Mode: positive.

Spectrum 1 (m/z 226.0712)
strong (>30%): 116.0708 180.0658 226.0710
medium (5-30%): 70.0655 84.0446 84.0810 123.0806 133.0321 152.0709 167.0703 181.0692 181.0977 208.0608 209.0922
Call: Composition C10H12NO5+; not identified further. Likely class: Carboxylic acids and derivatives. Confidence 0.98. Observed at 42 s.
Assigned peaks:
- m/z 226.0710 C10H12NO5+ (precursor)
- m/z 208.0608 C10H10NO4+ (H2O lost)
- m/z 180.0658 C9H10NO3+ (CH2O2 lost)
- m/z 167.0703 C9H11O3+ (CHNO2 lost)
- m/z 152.0709 C8H10NO2+ (C2H2O3 lost)
- m/z 123.0806 C8H11O+
- m/z 84.0446 C4H6NO+
- m/z 70.0655 C4H8N+

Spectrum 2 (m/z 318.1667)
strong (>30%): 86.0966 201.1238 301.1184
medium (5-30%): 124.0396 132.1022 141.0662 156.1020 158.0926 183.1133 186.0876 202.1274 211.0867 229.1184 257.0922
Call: Likely formula C13H23N3O6 ([M+H]+, ion C13H24N3O6+). Likely class: Polypeptides. Confidence 0.97. Observed at 42 s.
Assigned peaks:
- m/z 229.1184 C10H17N2O4+ (C3H7NO2 lost)
- m/z 201.1238 C9H17N2O3+
- m/z 186.0876 C7H12N3O3+
- m/z 183.1133 C9H15N2O2+
- m/z 158.0926 C6H12N3O2+
- m/z 156.1020 C8H14NO2+
- m/z 141.0662 C6H9N2O2+
- m/z 132.1022 C6H14NO2+
- m/z 124.0396 C6H6NO2+
- m/z 86.0966 C5H12N+

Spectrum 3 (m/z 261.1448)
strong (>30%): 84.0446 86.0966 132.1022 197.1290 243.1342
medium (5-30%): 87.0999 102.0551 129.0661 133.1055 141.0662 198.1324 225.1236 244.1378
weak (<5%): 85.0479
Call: Likely formula C11H20N2O5 ([M+H]+, ion C11H21N2O5+). Likely class: Carboxylic acids and derivatives. Confidence 0.98. Observed at 45 s.
Assigned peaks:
- m/z 243.1342 C11H19N2O4+ (H2O lost)
- m/z 225.1236 C11H17N2O3+ (2 H2O lost)
- m/z 197.1290 C10H17N2O2+ (CH2O2 + H2O lost)
- m/z 141.0662 C6H9N2O2+
- m/z 132.1022 C6H14NO2+
- m/z 129.0661 C5H9N2O2+
- m/z 102.0551 C4H8NO2+
- m/z 86.0966 C5H12N+
- m/z 84.0446 C4H6NO+
Chance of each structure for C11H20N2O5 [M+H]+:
- glutamylisoleucine, CCC(C)C(NC(=O)C(N)CCC(=O)O)C(=O)O 0.43
- Glu-Leu, CC(C)CC(NC(=O)C(N)CCC(=O)O)C(=O)O 0.03
- gamma-Glu-Ile, CCC(C)C(NC(=O)CCC(N)C(=O)O)C(=O)O 0.03
- other 0.51

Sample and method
Sample origin: Homo sapiens
Instrument: Q Exactive
Study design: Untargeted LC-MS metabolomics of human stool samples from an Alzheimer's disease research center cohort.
Sample metadata: material: stool
Data set: U19 Stanford ADRC Samples
MassIVE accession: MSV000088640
